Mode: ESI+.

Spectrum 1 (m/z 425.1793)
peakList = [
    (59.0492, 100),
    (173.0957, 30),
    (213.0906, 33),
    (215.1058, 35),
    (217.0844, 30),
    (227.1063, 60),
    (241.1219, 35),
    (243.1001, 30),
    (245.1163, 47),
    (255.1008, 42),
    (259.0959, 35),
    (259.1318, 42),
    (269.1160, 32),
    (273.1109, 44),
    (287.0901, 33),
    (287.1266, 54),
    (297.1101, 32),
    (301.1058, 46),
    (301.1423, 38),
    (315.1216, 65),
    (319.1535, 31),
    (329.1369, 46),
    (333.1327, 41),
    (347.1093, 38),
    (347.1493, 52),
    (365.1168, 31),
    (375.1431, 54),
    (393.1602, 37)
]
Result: C21H29O9+; most likely C21H28O9 as [M+H]+. No structure assigned. Elutes at 7.4 min.
Peaks:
- m/z 59.0492 C3H7O+
- m/z 173.0957 C12H13O+
- m/z 213.0906 C14H13O2+
- m/z 215.1058 C14H15O2+
- m/z 217.0844 C13H13O3+
- m/z 227.1063 C15H15O2+ (C6H14O7 lost)
- m/z 241.1219 C16H17O2+ (C5H12O7 lost)
- m/z 243.1001 C15H15O3+ (C6H14O6 lost)
- m/z 245.1163 C15H17O3+ (C6H12O6 lost)
- m/z 259.0959 C15H15O4+ (C6H14O5 lost)
- m/z 259.1318 C16H19O3+ (C5H10O6 lost)
- m/z 273.1109 C16H17O4+ (C5H12O5 lost)
- m/z 287.1266 C17H19O4+ (C4H10O5 lost)
- m/z 297.1101 C18H17O4+ (C3H12O5 lost)
- m/z 301.1423 C18H21O4+ (C3H8O5 lost)
- m/z 315.1216 C18H19O5+ (C3H10O4 lost)
- m/z 319.1535 C18H23O5+ (C3H6O4 lost)
- m/z 329.1369 C19H21O5+ (C2H8O4 lost)
- m/z 333.1327 C18H21O6+ (C3H8O3 lost)
- m/z 375.1431 C20H23O7+ (CH6O2 lost)
Candidates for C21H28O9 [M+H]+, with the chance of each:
- COC(=O)CC1(C)C(C(C)=O)CC2OC(=O)CC3C4(C(=O)OC)OCC23C1CC4O (in silico), p=0.07
- COC(=O)CC1(C)C(C(C)=O)CC2OC(=O)CC3C4(C(=O)OC)CC(O)C1C23CO4 (in silico), p=0.03
- something else, p=0.90

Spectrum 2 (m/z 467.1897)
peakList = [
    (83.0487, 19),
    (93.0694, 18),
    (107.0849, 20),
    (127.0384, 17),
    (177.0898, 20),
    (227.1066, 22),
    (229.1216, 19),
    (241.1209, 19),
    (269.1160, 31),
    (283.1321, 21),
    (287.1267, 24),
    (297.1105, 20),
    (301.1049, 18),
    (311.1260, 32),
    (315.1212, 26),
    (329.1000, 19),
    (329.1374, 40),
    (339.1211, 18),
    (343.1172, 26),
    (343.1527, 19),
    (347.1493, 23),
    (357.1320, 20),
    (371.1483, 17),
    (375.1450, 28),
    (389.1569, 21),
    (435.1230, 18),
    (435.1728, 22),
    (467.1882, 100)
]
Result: Ion formula C23H31O10+; adduct and structure open. Elutes at 7.6 min.
Peaks:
- m/z 83.0487 C5H7O+
- m/z 93.0694 C7H9+
- m/z 107.0849 C8H11+
- m/z 127.0384 C6H7O3+
- m/z 177.0898 C11H13O2+
- m/z 227.1066 C15H15O2+
- m/z 229.1216 C15H17O2+
- m/z 241.1209 C16H17O2+
- m/z 269.1160 C17H17O3+ (C6H14O7 lost)
- m/z 283.1321 C18H19O3+ (C5H12O7 lost)
- m/z 287.1267 C17H19O4+ (C6H12O6 lost)
- m/z 301.1049 C17H17O5+ (C6H14O5 lost)
- m/z 315.1212 C18H19O5+ (C5H12O5 lost)
- m/z 329.1374 C19H21O5+ (C4H10O5 lost)
- m/z 339.1211 C20H19O5+ (C3H12O5 lost)
- m/z 343.1527 C20H23O5+ (C3H8O5 lost)
- m/z 357.1320 C20H21O6+ (C3H10O4 lost)
- m/z 371.1483 C21H23O6+ (C2H8O4 lost)
- m/z 389.1569 C21H25O7+ (C2H6O3 lost)
- m/z 467.1882 precursor

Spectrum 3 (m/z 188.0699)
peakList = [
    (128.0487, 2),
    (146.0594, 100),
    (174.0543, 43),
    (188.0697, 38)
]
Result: Ion formula C11H10NO2+; adduct and structure open. Elutes at 7.4 min.
Peaks:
- m/z 146.0594 C9H8NO+ (C2H2O lost)
- m/z 174.0543 C10H8NO2+ (CH2 lost)
- m/z 188.0697 precursor

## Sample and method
Source given for the study: environmental samples
Extract: PPL solid-phase extraction
Method: laboratory 16
Material: algae extract 45% in marine DOM
Project: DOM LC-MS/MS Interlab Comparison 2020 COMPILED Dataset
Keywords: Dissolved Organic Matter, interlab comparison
